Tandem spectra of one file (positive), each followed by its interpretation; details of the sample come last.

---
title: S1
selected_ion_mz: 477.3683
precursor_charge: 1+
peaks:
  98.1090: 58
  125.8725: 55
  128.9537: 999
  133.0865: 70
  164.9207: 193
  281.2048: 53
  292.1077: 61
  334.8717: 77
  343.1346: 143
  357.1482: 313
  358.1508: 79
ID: Unassigned. It comes off at 13.0 min.

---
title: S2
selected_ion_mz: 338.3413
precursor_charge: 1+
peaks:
  95.0854: 96
  97.1010: 157  # C7H13+
  109.1011: 92  # C8H13+
  111.1168: 118  # C8H15+
  114.0914: 114  # C6H12NO+
  121.1013: 83  # C9H13+
  128.1071: 96  # C7H14NO+
  135.1170: 123  # C10H15+
  142.1228: 73  # C8H16NO+
  149.1327: 109  # C11H17+
  163.1483: 73  # C12H19+
  303.3048: 342  # C22H39+ loss of H2O + NH3
  321.3154: 357  # C22H41O+ loss of NH3
  338.3421: 999  # precursor
ID: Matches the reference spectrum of FA 22:1 amide: C22H43NO, ion [M+H]+. The chain is known only by its carbons and double bonds. Class: fatty acid amide. It comes off at 13.9 min.

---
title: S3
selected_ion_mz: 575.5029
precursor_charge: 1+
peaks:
  93.0696: 66  # C7H9+
  95.0853: 417  # C7H11+
  97.1009: 88  # C7H13+
  109.1010: 278  # C8H13+
  121.1011: 109  # C9H13+
  123.1168: 191  # C9H15+
  133.1013: 59  # C10H13+
  135.1169: 92  # C10H15+
  137.1325: 90  # C10H17+
  149.1327: 58  # C11H17+
  161.1325: 61  # C12H17+
  239.2372: 118  # C16H31O+
  263.2368: 145  # C18H31O+
  575.5027: 999  # precursor
ID: Ion C37H67O4+, likely [M+H-H2O]+ of C37H68O5; structure open. Class: Glycerolipids. It comes off at 14.9 min.

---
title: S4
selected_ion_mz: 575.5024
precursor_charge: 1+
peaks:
  93.0696: 67  # C7H9+
  95.0853: 412  # C7H11+
  97.1009: 91  # C7H13+
  107.0854: 66  # C8H11+
  109.1010: 296  # C8H13+
  121.1011: 85  # C9H13+
  123.1167: 191  # C9H15+
  133.1012: 76  # C10H13+
  135.1168: 72  # C10H15+
  137.1324: 109  # C10H17+
  161.1326: 69  # C12H17+
  239.2370: 133  # C16H31O+
  263.2368: 165  # C18H31O+
  575.5026: 999  # precursor
ID: Ion formula C37H67O4+; adduct and structure open. Class: Glycerolipids. It comes off at 15.2 min.

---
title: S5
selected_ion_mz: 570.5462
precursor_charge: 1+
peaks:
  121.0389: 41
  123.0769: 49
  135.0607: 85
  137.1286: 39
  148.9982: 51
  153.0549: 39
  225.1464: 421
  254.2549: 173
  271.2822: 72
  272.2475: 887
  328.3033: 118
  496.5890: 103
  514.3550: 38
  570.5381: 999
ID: Unknown. It comes off at 15.7 min.

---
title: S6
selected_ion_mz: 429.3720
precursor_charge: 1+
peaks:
  149.0963: 58  # C10H13O+
  163.1120: 192  # C11H15O+
  165.0911: 999  # C10H13O2+
  175.1120: 53  # C12H15O+
  177.0912: 89  # C11H13O2+
  191.1070: 110  # C12H15O2+
  205.1226: 144  # C13H17O2+
  219.1382: 115  # C14H19O2+
  233.1539: 70  # C15H21O2+
  289.2166: 47  # C19H29O2+
  303.2321: 48  # C20H31O2+
  401.3416: 58  # C27H45O2+ loss of C2H4
  411.3627: 43  # C29H47O+ loss of H2O
  429.3730: 578  # precursor
ID: Ion formula C29H49O2+; adduct and structure open. Class: Prenol lipids. It comes off at 15.7 min.

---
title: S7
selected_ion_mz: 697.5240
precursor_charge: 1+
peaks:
  146.9821: 187  # C2H5NaO4P+
  514.4595: 999
  515.4628: 267
  638.4523: 487  # C34H66NNaO6P+ loss of C3H9N
  639.4555: 141
ID: Lipid SM 32:1;O2 (C37H75N2O6P, [M+Na]+); chains and positions are not fixed. It comes off at 15.8 min.

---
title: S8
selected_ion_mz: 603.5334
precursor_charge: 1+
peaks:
  93.0697: 66  # C7H9+
  95.0854: 402  # C7H11+
  97.1011: 133  # C7H13+
  107.0855: 62  # C8H11+
  109.1011: 276  # C8H13+
  111.1169: 72  # C8H15+
  121.1013: 85  # C9H13+
  123.1169: 211  # C9H15+
  133.1014: 69  # C10H13+
  135.1170: 75  # C10H15+
  137.1326: 106  # C10H17+
  263.2372: 163  # C18H31O+
  267.2686: 81  # C18H35O+
  603.5353: 999  # precursor
ID: Ion C39H71O4+, likely [M+H-H2O]+ of C39H72O5; structure open. Class: Glycerolipids. It comes off at 17.2 min.

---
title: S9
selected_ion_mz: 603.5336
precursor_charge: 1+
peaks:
  93.0697: 99  # C7H9+
  95.0853: 601  # C7H11+
  97.1010: 172  # C7H13+
  107.0855: 111  # C8H11+
  109.1011: 391  # C8H13+
  111.1168: 95  # C8H15+
  121.1011: 124  # C9H13+
  123.1168: 263  # C9H15+
  133.1014: 88  # C10H13+
  135.1170: 103  # C10H15+
  137.1325: 141  # C10H17+
  263.2369: 185  # C18H31O+
  267.2686: 78  # C18H35O+
  603.5348: 999  # precursor
ID: Ion C39H71O4+, likely [M+H-H2O]+ of C39H72O5; structure open. Class: Glycerolipids. It comes off at 17.4 min.

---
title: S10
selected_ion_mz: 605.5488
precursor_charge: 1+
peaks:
  93.0696: 62  # C7H9+
  95.0853: 490  # C7H11+
  97.1010: 265  # C7H13+
  109.1011: 356  # C8H13+
  111.1168: 155  # C8H15+
  121.1012: 202  # C9H13+
  123.1168: 166  # C9H15+
  135.1169: 234  # C10H15+
  137.1326: 89  # C10H17+
  149.1326: 111  # C11H17+
  247.2421: 100  # C18H31+
  265.2528: 237  # C18H33O+
  267.2684: 89  # C18H35O+
  605.5502: 999  # precursor
ID: Ion C39H73O4+, likely [M+H-H2O]+ of C39H74O5; structure open. Class: Glycerolipids. It comes off at 18.7 min.

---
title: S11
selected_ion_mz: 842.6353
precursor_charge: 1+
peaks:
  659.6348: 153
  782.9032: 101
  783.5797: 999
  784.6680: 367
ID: Unassigned. It comes off at 19.1 min.

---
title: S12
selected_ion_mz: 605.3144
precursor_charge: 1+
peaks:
  159.0807: 100  # C11H11O+
  193.0417: 84
  213.1642: 122  # C16H21+
  215.1433: 281  # C15H19O+
  223.0522: 246  # C11H12O3P+
  241.0628: 76
  243.1746: 104  # C17H23O+
  271.2060: 566  # C19H27O+
  279.1148: 999  # C15H20O3P+
  297.1253: 134
  335.1775: 460  # C19H28O3P+
  343.0862: 93
  493.1916: 67
  605.3167: 512  # precursor
ID: [M+H]+, C33H50O6P2, CC(C)(C)c1ccc(OP2OCC3(CO2)COP(Oc2ccc(C(C)(C)C)cc2C(C)(C)C)OC3)c(C(C)(C)C)c1, Bis (2,4-di-tert-butylphenyl) pentaerythritol diphosphite [level 2]. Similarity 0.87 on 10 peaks. It comes off at 20.1 min.

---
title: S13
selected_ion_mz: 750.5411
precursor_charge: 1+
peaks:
  91.0541: 118  # C7H7+
  93.0697: 116  # C7H9+
  95.0854: 133  # C7H11+
  119.0857: 189  # C9H11+
  121.1013: 132  # C9H13+
  133.1014: 153  # C10H13+
  203.1797: 210  # C15H23+
  292.3003: 206  # C20H38N+
  361.2745: 999  # C23H37O3+
  362.2776: 149
  364.2619: 179
  387.2903: 947  # C25H39O3+
  388.2934: 172
  390.2772: 393
ID: Ion formula C43H77NO7P+; adduct and structure open. Class: Glycerophospholipids. It comes off at 20.1 min.

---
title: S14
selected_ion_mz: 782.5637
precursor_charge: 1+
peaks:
  146.9821: 999  # C2H5NaO4P+
  184.0737: 85
  467.2541: 48  # C23H41NaO6P+
  577.5206: 428  # C37H69O4+
  578.5237: 134
  599.5024: 579
  600.5059: 177
  723.4946: 151  # C39H73NaO8P+ loss of C3H9N
  724.4990: 51
  782.5691: 52  # precursor
ID: Lipid PC 34:1 (C42H82NO8P, [M+Na]+); chains and positions are not fixed. It comes off at 20.2 min.

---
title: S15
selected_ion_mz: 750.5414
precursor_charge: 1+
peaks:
  91.0540: 83  # C7H7+
  93.0697: 81  # C7H9+
  95.0854: 96  # C7H11+
  105.0698: 84  # C8H9+
  119.0856: 128  # C9H11+
  121.1012: 89  # C9H13+
  129.0547: 107  # C6H9O3+
  133.1014: 110  # C10H13+
  203.1795: 189  # C15H23+
  269.2267: 90  # C20H29+
  292.2999: 192  # C20H38N+
  361.2742: 999  # C23H37O3+
  387.2899: 212  # C25H39O3+
  390.2770: 381  # C20H41NO4P+
ID: Ion formula C43H77NO7P+; adduct and structure open. Class: Glycerophospholipids. It comes off at 20.3 min.

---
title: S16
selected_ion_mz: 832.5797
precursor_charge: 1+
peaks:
  146.9820: 511  # C2H5NaO4P+
  341.3056: 87  # C21H41O3+
  489.2383: 49  # C25H39NaO6P+
  627.5361: 151  # C41H71O4+
  628.5400: 47
  649.5171: 999
  650.5210: 303
  773.5097: 171  # C43H75NaO8P+ loss of C3H9N
  774.5132: 54
  832.5843: 46  # precursor
ID: Ion formula C46H84NNaO8P+; adduct and structure open. Class: Glycerophospholipids. It comes off at 20.5 min.

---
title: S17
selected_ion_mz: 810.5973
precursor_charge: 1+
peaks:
  146.9821: 153
  184.0734: 999  # C5H15NO4P+
  185.0771: 45
  604.5391: 58
  626.5214: 171
  627.5243: 50
  750.5137: 88
ID: Ion C46H85NO8P+, likely [M+H]+ of C46H84NO8P; structure open. Class: Glycerophospholipids. It comes off at 20.8 min.

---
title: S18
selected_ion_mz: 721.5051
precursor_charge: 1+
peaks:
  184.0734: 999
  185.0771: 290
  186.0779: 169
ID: Unknown. It comes off at 21.1 min.

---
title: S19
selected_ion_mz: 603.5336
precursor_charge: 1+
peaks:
  93.0697: 108  # C7H9+
  95.0854: 592  # C7H11+
  97.1010: 181  # C7H13+
  107.0855: 96  # C8H11+
  109.1011: 410  # C8H13+
  111.1169: 90  # C8H15+
  121.1012: 118  # C9H13+
  123.1168: 291  # C9H15+
  133.1013: 109  # C10H13+
  135.1170: 108  # C10H15+
  137.1326: 143  # C10H17+
  263.2371: 185  # C18H31O+
  267.2686: 91  # C18H35O+
  603.5350: 999  # precursor
ID: Ion C39H71O4+, likely [M+H-H2O]+ of C39H72O5; structure open. Class: Glycerolipids. It comes off at 21.1 min.

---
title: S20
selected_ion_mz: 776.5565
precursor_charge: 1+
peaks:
  91.0540: 62  # C7H7+
  93.0697: 62  # C7H9+
  95.0854: 45  # C7H11+
  105.0699: 47  # C8H9+
  107.0855: 40  # C8H11+
  119.0856: 67  # C9H11+
  131.0856: 55  # C10H11+
  133.1014: 52  # C10H13+
  145.1014: 44  # C11H13+
  184.0735: 52  # C5H15NO4P+
  294.3159: 137  # C20H40N+
  385.2741: 999  # C25H37O3+
  392.2929: 240
ID: Ion formula C45H79NO7P+; adduct and structure open. Class: Glycerophospholipids. It comes off at 21.4 min.

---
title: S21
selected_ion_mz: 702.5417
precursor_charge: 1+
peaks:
  266.2843: 83  # C18H36N+
  313.2739: 448  # C19H37O3+
  339.2893: 999  # C21H39O3+
  364.2614: 145  # C18H39NO4P+
  390.2771: 70  # C20H41NO4P+
ID: Ion formula C39H77NO7P+; adduct and structure open. Class: Glycerophospholipids. It comes off at 21.6 min.

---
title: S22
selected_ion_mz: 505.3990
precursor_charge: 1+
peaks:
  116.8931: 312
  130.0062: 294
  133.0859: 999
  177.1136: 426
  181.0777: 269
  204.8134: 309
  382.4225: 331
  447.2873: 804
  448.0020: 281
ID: No confident match or formula. It comes off at 21.7 min.

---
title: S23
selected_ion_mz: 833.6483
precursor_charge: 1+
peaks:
  146.9820: 122  # C2H5NaO4P+
  650.5851: 999
  651.5893: 262
  774.5770: 331  # C44H82NNaO6P+ loss of C3H9N
  775.5811: 97
ID: Ion C47H91N2NaO6P+, likely [M+Na]+ of C47H91N2O6P; structure open. Class: Sphingolipids. It comes off at 22.2 min.

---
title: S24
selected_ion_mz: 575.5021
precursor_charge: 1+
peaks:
  95.0854: 640  # C7H11+
  97.1010: 136  # C7H13+
  109.1011: 455  # C8H13+
  121.1012: 135  # C9H13+
  123.1169: 298  # C9H15+
  135.1170: 112  # C10H15+
  137.1326: 167  # C10H17+
  149.1326: 92  # C11H17+
  163.1484: 92  # C12H19+
  239.2373: 142  # C16H31O+
  245.2264: 125  # C18H29+
  263.2371: 402  # C18H31O+
  313.2740: 110  # C19H37O3+
  575.5034: 999  # precursor
ID: Ion formula C37H67O4+; adduct and structure open. Class: Glycerolipids. It comes off at 22.2 min.

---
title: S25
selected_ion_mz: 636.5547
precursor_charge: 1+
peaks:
  95.0854: 115  # C7H11+
  97.1006: 53  # C7H13+
  109.1010: 64  # C8H13+
  121.1010: 83  # C9H13+
  135.1171: 83  # C10H15+
  245.2261: 44  # C18H29+
  263.2370: 79  # C18H31O+
  265.2526: 73  # C18H33O+
  337.2737: 840  # C21H37O3+
  339.2895: 999  # C21H39O3+
  601.5192: 310  # C39H69O4+ loss of H2O + NH3
ID: Head-group and chain ions give diacylglycerol: DG 18:1_18:2, C39H70O5, [M+NH4]+. It comes off at 22.3 min.

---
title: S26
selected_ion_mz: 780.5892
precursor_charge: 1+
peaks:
  91.0541: 78  # C7H7+
  93.0697: 68  # C7H9+
  95.0854: 77  # C7H11+
  107.0855: 62  # C8H11+
  119.0857: 120  # C9H11+
  121.1013: 72  # C9H13+
  129.0548: 111  # C6H9O3+
  131.0857: 60  # C10H11+
  133.1014: 98  # C10H13+
  203.1797: 183  # C15H23+
  269.2269: 85  # C20H29+
  322.3474: 211  # C22H44N+
  361.2744: 999  # C23H37O3+
  420.3242: 424
ID: Ion formula C45H83NO7P+; adduct and structure open. Class: Glycerophospholipids. It comes off at 23.0 min.

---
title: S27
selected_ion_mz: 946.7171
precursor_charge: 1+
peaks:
  184.0721: 107  # C9H12O4+•
  185.9667: 67
  236.2372: 134  # C16H30N+
  252.2718: 121
  264.2685: 999  # C18H34N+
  282.2792: 139  # C18H36NO+
  439.9975: 66
  604.5967: 118
  616.8717: 64
  652.6006: 632
  661.4302: 72
  776.5928: 420  # C42H82NO11+
  790.1125: 68
  882.0090: 64
ID: Ion C52H100NO13+, likely [M+H]+ of C52H99NO13; structure open. Class: Sphingolipids. It comes off at 23.0 min.

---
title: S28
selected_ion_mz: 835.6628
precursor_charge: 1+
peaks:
  146.9821: 144  # C2H5NaO4P+
  652.6011: 999
  653.6052: 367
  776.5938: 409  # C44H84NNaO6P+ loss of C3H9N
  777.5981: 162
ID: Lipid SM 42:2;O2 (C47H93N2O6P, [M+Na]+); chains and positions are not fixed. It comes off at 23.0 min.

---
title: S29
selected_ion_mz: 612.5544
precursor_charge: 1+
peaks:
  95.0853: 79  # C7H11+
  109.1008: 57  # C8H13+
  135.1161: 42  # C10H15+
  239.2369: 53  # C16H31O+
  262.2529: 48  # C18H32N+
  264.2690: 125  # C18H34N+
  265.2526: 54  # C18H33O+
  313.2739: 999  # C19H37O3+
  339.2892: 818  # C21H39O3+
  577.5192: 448  # C37H69O4+ loss of H2O + NH3
ID: Head-group and chain ions give diacylglycerol: DG 16:0_18:1, C37H70O5, [M+NH4]+. It comes off at 23.1 min.

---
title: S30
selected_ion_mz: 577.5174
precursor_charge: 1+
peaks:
  95.0854: 372  # C7H11+
  97.1010: 168  # C7H13+
  109.1011: 284  # C8H13+
  111.1168: 76  # C8H15+
  121.1013: 150  # C9H13+
  123.1169: 140  # C9H15+
  135.1170: 159  # C10H15+
  137.1326: 70  # C10H17+
  149.1327: 83  # C11H17+
  151.1483: 51  # C11H19+
  239.2373: 136  # C16H31O+
  247.2421: 88  # C18H31+
  265.2529: 193  # C18H33O+
  577.5198: 999  # precursor
ID: Ion formula C37H69O4+; adduct and structure open. Class: Glycerolipids. It comes off at 23.1 min.

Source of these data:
Organism: Homo sapiens
Acquired on: LTQ Velos ETD
Study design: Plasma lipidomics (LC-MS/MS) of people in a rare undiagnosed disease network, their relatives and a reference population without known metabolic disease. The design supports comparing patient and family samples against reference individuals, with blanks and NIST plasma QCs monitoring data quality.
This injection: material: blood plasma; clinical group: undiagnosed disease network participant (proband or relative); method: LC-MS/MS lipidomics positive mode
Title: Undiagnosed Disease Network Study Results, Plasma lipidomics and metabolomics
